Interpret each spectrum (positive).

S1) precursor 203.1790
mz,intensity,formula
55.0550,185,C4H7+
67.0548,318,C5H7+
69.0704,246,C5H9+
79.0547,182,C6H7+
81.0702,495,C6H9+
83.0859,176,C6H11+
91.0544,246,C7H7+
93.0701,241,C7H9+
95.0857,810,C7H11+
105.0700,719,C8H9+ (C7H14 lost)
107.0856,558,C8H11+ (C7H12 lost)
109.1012,466,C8H13+ (C7H10 lost)
119.0854,999,C9H11+ (C6H12 lost)
121.1011,287,C9H13+ (C6H10 lost)
133.1008,779,C10H13+ (C5H10 lost)
147.1164,703,C11H15+ (C4H8 lost)
161.1320,319,C12H17+ (C3H6 lost)
203.1788,981,precursor
Interpretation: The ion is C15H23+. Confidence 1.00. CE 27.5.

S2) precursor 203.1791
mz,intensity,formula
55.0548,125,C4H7+
57.0706,358,C4H9+
67.0546,149,C5H7+
69.0704,147,C5H9+
81.0700,46,C6H9+
91.0545,173,C7H7+
93.0698,45,C7H9+
95.0856,354,C7H11+
105.0700,653,C8H9+ (C7H14 lost)
107.0855,139,C8H11+ (C7H12 lost)
109.1013,290,C8H13+ (C7H10 lost)
119.0854,846,C9H11+ (C6H12 lost)
121.1009,123,C9H13+ (C6H10 lost)
133.1009,768,C10H13+ (C5H10 lost)
145.1007,173,C11H13+ (C4H10 lost)
147.1164,999,C11H15+ (C4H8 lost)
161.1319,506,C12H17+ (C3H6 lost)
203.1789,770,precursor
Interpretation: The ion is C15H23+. Confidence 1.00. CE 27.5.

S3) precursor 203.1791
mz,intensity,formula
55.0549,175,C4H7+
67.0548,246,C5H7+
69.0704,236,C5H9+
79.0543,118,C6H7+
81.0703,435,C6H9+
91.0544,221,C7H7+
93.0702,227,C7H9+
95.0856,654,C7H11+
105.0699,728,C8H9+ (C7H14 lost)
107.0855,351,C8H11+ (C7H12 lost)
109.1013,414,C8H13+ (C7H10 lost)
119.0854,626,C9H11+ (C6H12 lost)
121.1009,193,C9H13+ (C6H10 lost)
133.1009,612,C10H13+ (C5H10 lost)
147.1163,623,C11H15+ (C4H8 lost)
161.1321,238,C12H17+ (C3H6 lost)
175.1472,62,C13H19+ (C2H4 lost)
203.1788,999,precursor
Interpretation: The ion is C15H23+. Confidence 1.00. CE 27.5.

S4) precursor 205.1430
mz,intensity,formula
55.0549,186,C4H7+
57.0706,29,
59.0498,11,
67.0548,467,C5H7+
69.0703,34,
71.0495,12,
79.0545,43,C6H7+
81.0702,999,C6H9+
83.0857,24,
85.0651,31,
95.0858,25,
97.1011,29,
109.0648,32,
123.1165,397,C9H15+ (CH6O4 lost)
127.0749,17,
141.1268,117,C9H17O+ (CH2O2 + H2O lost)
149.0231,21,
159.1371,22,
Interpretation: Likely formula C10H20O4 ([M+H]+, ion C10H21O4+). Confidence 0.97. CE 27.5.
Candidates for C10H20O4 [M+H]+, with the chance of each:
  2,10-dihydroxydecanoic acid, O=C(O)C(O)CCCCCCCCO: 15%
  other: 85%

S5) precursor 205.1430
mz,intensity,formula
55.0551,79,C4H7+
57.0706,185,C4H9+
67.0549,200,C5H7+
69.0339,87,C4H5O+
69.0705,91,C5H9+
81.0703,205,C6H9+
83.0494,105,C5H7O+
85.0652,999,C5H9O+
93.0698,55,C7H9+
109.0650,93,C7H9O+ (C3H12O3 lost)
111.0808,108,C7H11O+ (C3H10O3 lost)
121.0283,48,
125.0958,78,C8H13O+ (C2H8O3 lost)
139.1113,68,C9H15O+ (CH6O3 lost)
149.0228,277,
151.1117,46,C10H15O+ (3 H2O lost)
157.1221,95,C9H17O2+ (CH4O2 lost)
169.1216,84,C10H17O2+ (2 H2O lost)
Interpretation: The ion is C10H21O4+. Confidence 1.00. CE 27.5.

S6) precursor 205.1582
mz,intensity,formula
69.0704,417,C5H9+
79.0546,211,C6H7+
83.0861,217,C6H11+
93.0701,448,C7H9+
95.0857,485,C7H11+
105.0698,487,C8H9+
107.0855,999,C8H11+ (C6H10O lost)
119.0185,225,
119.0854,545,C9H11+ (C5H10O lost)
121.1011,857,C9H13+ (C5H8O lost)
133.1009,438,C10H13+ (C4H8O lost)
145.1008,665,C11H13+ (C3H8O lost)
149.0230,647,
163.1113,433,C11H15O+ (C3H6 lost)
175.1475,587,C13H19+ (CH2O lost)
177.1631,390,C13H21+ (CO lost)
187.1476,359,C14H19+ (H2O lost)
205.1581,929,precursor
Interpretation: The ion is C14H21O+. Confidence 1.00. CE 27.5.

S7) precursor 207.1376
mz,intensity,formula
81.0703,305,C6H9+
91.0544,505,C7H7+
95.0858,253,C7H11+
105.0700,894,C8H9+
107.0855,301,C8H11+
109.0649,761,C7H9O+ (C6H10O lost)
119.0854,999,C9H11+ (C4H8O2 lost)
121.1010,309,C9H13+ (C4H6O2 lost)
123.0803,423,C8H11O+ (C5H8O lost)
131.0857,308,C10H11+ (C3H8O2 lost)
133.1005,272,C10H13+ (C3H6O2 lost)
147.1164,716,C11H15+ (C2H4O2 lost)
149.0956,423,C10H13O+ (C3H6O lost)
156.0927,284,C12H12+•
161.0592,747,
161.1318,278,C12H17+ (CH2O2 lost)
189.1269,651,C13H17O+ (H2O lost)
207.1376,863,precursor
Interpretation: The ion is C13H19O2+. Confidence 1.00. CE 27.5.

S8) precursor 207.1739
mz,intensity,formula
81.0701,242,C6H9+
91.0543,172,C7H7+
93.0699,327,C7H9+
95.0857,323,C7H11+
105.0699,269,C8H9+
107.0856,674,C8H11+
109.1011,152,C8H13+ (C6H10O lost)
119.0188,163,
119.0855,420,C9H11+ (C5H12O lost)
120.0196,233,
133.1008,392,C10H13+ (C4H10O lost)
135.1165,999,C10H15+ (C4H8O lost)
138.0301,146,
143.0360,236,
147.1167,298,C11H15+ (C3H8O lost)
161.0459,179,
189.1631,618,C14H21+ (H2O lost)
207.1740,361,precursor
Interpretation: The ion is C14H23O+. Confidence 1.00. CE 27.5.

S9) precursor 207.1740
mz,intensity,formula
81.0702,212,C6H9+
91.0543,131,C7H7+
93.0701,385,C7H9+
95.0857,348,C7H11+
105.0700,283,C8H9+
107.0856,715,C8H11+
119.0854,537,C9H11+ (C5H12O lost)
120.0196,155,
121.1012,133,C9H13+ (C5H10O lost)
133.1009,410,C10H13+ (C4H10O lost)
135.1165,999,C10H15+ (C4H8O lost)
143.0357,134,
147.1164,330,C11H15+ (C3H8O lost)
151.1111,123,C10H15O+ (C4H8 lost)
161.0455,111,
163.1472,135,C12H19+ (C2H4O lost)
189.1633,660,C14H21+ (H2O lost)
207.1737,400,precursor
Interpretation: The ion is C14H23O+. Confidence 1.00. CE 27.5.

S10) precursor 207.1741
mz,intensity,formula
55.0549,207,C4H7+
69.0703,180,C5H9+
81.0703,191,C6H9+
91.0543,174,C7H7+
93.0702,560,C7H9+
95.0857,452,C7H11+
105.0698,416,C8H9+
107.0856,999,C8H11+
119.0854,589,C9H11+ (C5H12O lost)
120.0197,448,
133.1010,539,C10H13+ (C4H10O lost)
135.1166,957,C10H15+ (C4H8O lost)
138.0301,244,
143.0358,394,
147.1166,366,C11H15+ (C3H8O lost)
161.0463,349,
189.1631,982,C14H21+ (H2O lost)
207.1742,549,precursor
Interpretation: The ion is C14H23O+. Confidence 1.00. CE 27.5.

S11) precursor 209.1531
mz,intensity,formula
55.0549,999,C4H7+
69.0704,100,C5H9+
79.0546,90,C6H7+
81.0703,139,C6H9+
83.0495,489,C5H7O+
83.0858,397,C6H11+
93.0701,304,C7H9+
95.0492,277,C6H7O+
95.0857,95,C7H11+
105.0701,117,C8H9+
107.0855,294,C8H11+
109.0649,168,C7H9O+
109.1012,215,C8H13+
121.1010,599,C9H13+ (C4H8O2 lost)
151.1113,286,C10H15O+ (C3H6O lost)
153.0907,87,C9H13O2+ (C4H8 lost)
167.1426,384,C11H19O+ (C2H2O lost)
209.1531,228,precursor
Interpretation: The ion is C13H21O2+. Confidence 1.00. CE 27.5.

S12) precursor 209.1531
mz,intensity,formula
55.0549,81,C4H7+
67.0548,102,C5H7+
69.0341,112,C4H5O+
79.0546,136,C6H7+
81.0702,272,C6H9+
91.0544,217,C7H7+
93.0699,74,C7H9+
105.0699,191,C8H9+
107.0855,405,C8H11+
109.0649,186,C7H9O+
109.1010,160,C8H13+
117.0695,82,
121.1011,256,C9H13+ (C4H8O2 lost)
122.0723,139,C8H10O+•
133.1008,999,C10H13+ (C3H8O2 lost)
135.0800,253,C9H11O+ (C4H10O lost)
137.0956,813,C9H13O+ (C4H8O lost)
149.1321,152,C11H17+ (C2H4O2 lost)
Interpretation: The ion is C13H21O2+. Confidence 1.00. CE 27.5.
Candidates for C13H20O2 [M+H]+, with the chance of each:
  CC1=CC(=O)CC(C)(C)C1C=CC(C)O: 35%
  other: 65%

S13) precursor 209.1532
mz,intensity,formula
67.0548,75,C5H7+
69.0340,90,C4H5O+
69.0703,68,C5H9+
79.0546,114,C6H7+
81.0703,242,C6H9+
91.0545,177,C7H7+
105.0700,164,C8H9+
107.0856,374,C8H11+
109.0648,162,C7H9O+
109.1013,126,C8H13+
115.0542,66,
117.0699,84,
121.1011,233,C9H13+ (C4H8O2 lost)
122.0724,160,C8H10O+•
133.1009,999,C10H13+ (C3H8O2 lost)
135.0800,259,C9H11O+ (C4H10O lost)
137.0957,886,C9H13O+ (C4H8O lost)
149.1322,145,C11H17+ (C2H4O2 lost)
Interpretation: The ion is C13H21O2+. Confidence 1.00. CE 27.5.
Candidates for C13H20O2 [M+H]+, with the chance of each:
  CC1=CC(=O)CC(C)(C)C1C=CC(C)O: 35%
  other: 65%

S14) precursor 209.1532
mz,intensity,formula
55.0550,520,C4H7+
67.0549,90,C5H7+
69.0704,113,C5H9+
79.0546,112,C6H7+
83.0495,280,C5H7O+
83.0860,189,C6H11+
93.0701,468,C7H9+
95.0494,716,C6H7O+
105.0700,93,C8H9+
107.0856,386,C8H11+
109.1012,89,C8H13+
111.0806,89,C7H11O+ (C6H10O lost)
121.1011,999,C9H13+ (C4H8O2 lost)
151.1114,154,C10H15O+ (C3H6O lost)
153.0905,89,C9H13O2+ (C4H8 lost)
163.1477,147,C12H19+ (CH2O2 lost)
167.1427,153,C11H19O+ (C2H2O lost)
209.1533,268,precursor
Interpretation: The ion is C13H21O2+. Confidence 1.00. CE 27.5.

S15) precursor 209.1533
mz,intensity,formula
55.0550,496,C4H7+
69.0704,120,C5H9+
79.0546,126,C6H7+
81.0702,96,C6H9+
83.0495,243,C5H7O+
83.0859,209,C6H11+
91.0545,84,C7H7+
93.0701,511,C7H9+
95.0494,430,C6H7O+
105.0701,83,C8H9+
107.0857,349,C8H11+
109.0649,88,C7H9O+
109.1013,107,C8H13+
121.1010,999,C9H13+ (C4H8O2 lost)
151.1114,150,C10H15O+ (C3H6O lost)
163.1477,152,C12H19+ (CH2O2 lost)
167.1426,181,C11H19O+ (C2H2O lost)
209.1531,194,precursor
Interpretation: The ion is C13H21O2+. Confidence 1.00. CE 27.5.

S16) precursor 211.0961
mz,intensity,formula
78.0468,49,
79.0547,26,
81.0702,23,
91.0543,22,
93.0700,24,
95.0493,23,
95.0856,23,
105.0701,23,
106.0414,35,
107.0854,23,
109.1013,28,
123.0439,121,C7H7O2+ (C4H8O2 lost)
124.0515,48,
128.0073,143,
135.1166,24,
151.0384,23,
152.0463,36,
167.0698,999,C9H11O3+ (C2H4O lost)
Interpretation: The ion is C11H15O4+. Likely class: Phenols. Confidence 1.00. CE 27.5.

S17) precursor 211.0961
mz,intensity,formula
78.0467,48,
79.0546,21,
81.0702,19,
91.0544,15,
105.0699,13,
106.0415,39,
107.0491,15,
123.0439,138,C7H7O2+ (C4H8O2 lost)
124.0517,55,
137.0596,13,
151.0385,25,
152.0462,35,
167.0698,999,C9H11O3+ (C2H4O lost)
Interpretation: Likely formula C11H14O4 ([M+H]+, ion C11H15O4+). Likely class: Phenols. Confidence 0.86. CE 27.5.

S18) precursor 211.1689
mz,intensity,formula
55.0550,195,C4H7+
67.0548,328,C5H7+
69.0704,222,C5H9+
81.0702,342,C6H9+
83.0495,135,C5H7O+
93.0700,174,C7H9+
95.0856,566,C7H11+
107.0856,287,C8H11+
109.1012,999,C8H13+
111.0805,190,C7H11O+
119.0853,318,
121.1010,176,C9H13+ (C4H10O2 lost)
123.0802,263,C8H11O+ (C5H12O lost)
133.1008,312,C10H13+ (C3H10O2 lost)
135.1164,447,C10H15+ (C3H8O2 lost)
137.0957,434,C9H13O+ (C4H10O lost)
175.1474,319,C13H19+ (2 H2O lost)
193.1580,182,C13H21O+ (H2O lost)
Interpretation: The ion is C13H23O2+. Confidence 1.00. CE 27.5.

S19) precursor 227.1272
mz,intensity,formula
55.0186,709,C3H3O+
67.0548,257,C5H7+
69.0704,376,C5H9+
79.0546,247,C6H7+
81.0702,229,C6H9+
85.0651,291,C5H9O+
93.0701,396,C7H9+
95.0857,525,C7H11+
97.0648,353,C6H9O+
105.0699,283,C8H9+
107.0856,809,C8H11+
109.0648,273,C7H9O+
121.1009,281,C9H13+
123.0802,286,C8H11O+
145.1006,193,C11H13+ (CH6O4 lost)
151.0749,196,C9H11O2+ (C3H8O2 lost)
163.1110,351,C11H15O+ (CH2O2 + H2O lost)
169.0852,999,C9H13O3+ (C3H6O lost)
Interpretation: Likely formula C12H18O4 ([M+H]+, ion C12H19O4+). Confidence 0.91. CE 27.5.

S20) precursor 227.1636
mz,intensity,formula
55.0549,152,C4H7+
69.0340,297,C4H5O+
69.0703,131,C5H9+
71.0495,305,C4H7O+
79.0544,185,C6H7+
81.0702,197,C6H9+
83.0497,182,C5H7O+
93.0701,295,C7H9+
95.0857,154,C7H11+
99.0803,121,C6H11O+
105.0702,208,C8H9+
107.0856,289,C8H11+
121.1010,771,C9H13+
125.0957,124,C8H13O+
133.1013,159,C10H13+ (C3H10O3 lost)
139.1113,999,C9H15O+ (C4H8O2 lost)
149.0958,260,C10H13O+ (C3H10O2 lost)
209.1527,302,C13H21O2+ (H2O lost)
Interpretation: The ion is C13H23O3+. Confidence 1.00. CE 27.5.

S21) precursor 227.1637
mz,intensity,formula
71.0496,71,C4H7O+
81.0703,105,C6H9+
93.0701,113,C7H9+
95.0493,169,C6H7O+
95.0858,110,C7H11+
97.0652,71,C6H9O+
105.0700,211,C8H9+
107.0856,228,C8H11+
109.0649,97,C7H9O+
109.1011,122,C8H13+
119.0855,92,C9H11+
121.1010,999,C9H13+
123.0804,79,C8H11O+
133.1009,112,C10H13+ (C3H10O3 lost)
151.1114,222,C10H15O+ (C3H8O2 lost)
173.1324,117,C13H17+ (3 H2O lost)
191.1426,155,C13H19O+ (2 H2O lost)
227.1628,70,precursor
Interpretation: Likely formula C13H22O3 ([M+H]+, ion C13H23O3+). Confidence 0.96. CE 27.5.

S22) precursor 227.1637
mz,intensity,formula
55.0550,255,C4H7+
56.9655,187,
67.0548,145,C5H7+
69.0705,301,C5H9+
71.0497,182,C4H7O+
81.0703,238,C6H9+
93.0701,272,C7H9+
95.0493,999,C6H7O+
97.0649,302,C6H9O+
99.0806,158,C6H11O+
105.0700,164,C8H9+
107.0855,229,C8H11+
109.0649,347,C7H9O+
115.0753,173,C6H11O2+
121.1007,214,C9H13+
133.1009,303,C10H13+ (C3H10O3 lost)
167.0697,211,
227.1636,185,precursor
Interpretation: Likely formula C13H22O3 ([M+H]+, ion C13H23O3+). Confidence 0.91. CE 27.5.

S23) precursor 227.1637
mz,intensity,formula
69.0704,104,C5H9+
71.0497,132,C4H7O+
81.0703,142,C6H9+
93.0701,163,C7H9+
95.0493,999,C6H7O+
95.0858,104,C7H11+
97.0650,261,C6H9O+
99.0442,137,C5H7O2+
99.0807,112,C6H11O+
105.0700,129,C8H9+
107.0856,159,C8H11+
109.0649,311,C7H9O+
115.0754,216,C6H11O2+
121.1009,185,C9H13+
133.1008,301,C10H13+ (C3H10O3 lost)
147.1162,101,C11H15+ (C2H8O3 lost)
153.0907,154,C9H13O2+ (C4H10O lost)
227.1630,153,precursor
Interpretation: Likely formula C13H22O3 ([M+H]+, ion C13H23O3+). Confidence 0.93. CE 27.5.

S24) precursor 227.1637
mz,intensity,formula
55.0550,370,C4H7+
81.0703,374,C6H9+
91.0545,321,C7H7+
93.0701,560,C7H9+
99.0441,311,C5H7O2+
99.0806,365,C6H11O+
105.0701,419,C8H9+
107.0857,830,C8H11+
109.1013,407,C8H13+
121.0647,289,C8H9O+
121.1010,999,C9H13+
133.1009,533,C10H13+ (C3H10O3 lost)
149.0958,619,C10H13O+ (C3H10O2 lost)
151.1113,422,C10H15O+ (C3H8O2 lost)
167.0699,907,
191.1425,332,C13H19O+ (2 H2O lost)
209.0801,310,
209.1531,794,C13H21O2+ (H2O lost)
Interpretation: Likely formula C13H22O3 ([M+H]+, ion C13H23O3+). Confidence 0.94. CE 27.5.

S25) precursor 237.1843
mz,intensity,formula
55.0550,185,C4H7+
67.0549,178,C5H7+
69.0341,456,C4H5O+
71.0497,751,C4H7O+
79.0548,206,C6H7+
81.0703,999,C6H9+
93.0702,392,C7H9+
105.0701,437,C8H9+
107.0857,290,C8H11+
109.0649,343,C7H9O+
109.1012,251,C8H13+
123.1166,239,C9H15+
127.1115,548,C8H15O+
133.1010,518,C10H13+
145.1008,196,
151.1114,743,C10H15O+ (C5H10O lost)
163.0383,320,
237.1854,187,precursor
Interpretation: The ion is C15H25O2+. Confidence 1.00. CE 27.5.

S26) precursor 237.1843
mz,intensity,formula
55.0550,140,C4H7+
67.0548,179,C5H7+
69.0340,164,C4H5O+
71.0497,301,C4H7O+
79.0545,338,C6H7+
81.0702,999,C6H9+
91.0544,243,C7H7+
93.0701,299,C7H9+
99.0804,314,C6H11O+
105.0699,659,C8H9+
107.0855,186,C8H11+
109.0648,149,C7H9O+
109.1013,215,C8H13+
119.0854,132,C9H11+
121.1008,151,C9H13+
127.1114,151,C8H15O+
133.1008,559,C10H13+
151.1114,249,C10H15O+ (C5H10O lost)
Interpretation: The ion is C15H25O2+. Confidence 1.00. CE 27.5.

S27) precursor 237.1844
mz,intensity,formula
55.0549,541,C4H7+
69.0341,449,C4H5O+
71.0496,802,C4H7O+
81.0702,999,C6H9+
83.0497,336,C5H7O+
91.0545,324,C7H7+
93.0702,600,C7H9+
95.0857,299,C7H11+
105.0700,808,C8H9+
107.0855,478,C8H11+
109.0649,378,C7H9O+
109.1015,314,C8H13+
121.1010,317,C9H13+
127.1116,523,C8H15O+
133.1009,982,C10H13+
145.1010,310,
151.1112,704,C10H15O+ (C5H10O lost)
237.1837,299,precursor
Interpretation: The ion is C15H25O2+. Confidence 1.00. CE 27.5.

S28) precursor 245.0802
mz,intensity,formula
65.0392,19,
91.0544,999,C7H7+
107.0492,47,C7H7O+
133.0281,13,
151.0385,51,C8H7O3+ (C6H6O lost)
152.0619,13,
153.0696,34,
227.0694,82,C14H11O3+ (H2O lost)
Interpretation: Likely formula C14H12O4 ([M+H]+, ion C14H13O4+). Likely class: Benzene and substituted derivatives. Confidence 0.96. CE 27.5.

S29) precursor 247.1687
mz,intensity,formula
55.0550,249,C4H7+
81.0703,129,C6H9+
91.0545,260,C7H7+
93.0701,468,C7H9+
95.0858,254,C7H11+
105.0700,659,C8H9+
107.0855,474,C8H11+
117.0696,160,C9H9+
119.0854,680,C9H11+
121.1010,136,C9H13+
131.0852,647,C10H11+
133.1009,999,C10H13+
145.1007,564,C11H13+
159.1164,528,C12H15+ (C4H8O2 lost)
173.1326,248,C13H17+ (C3H6O2 lost)
177.0906,539,C11H13O2+ (C5H10 lost)
201.1633,826,C15H21+ (CH2O2 lost)
247.1693,236,precursor
Interpretation: Likely formula C16H22O2 ([M+H]+, ion C16H23O2+). Confidence 0.78. CE 27.5.

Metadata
Organism listed for the study: Nerium oleander
MS platform: Q Exactive
Data set: Reference metabolome of Nerium oleander, several tissues, redundant spectra removed
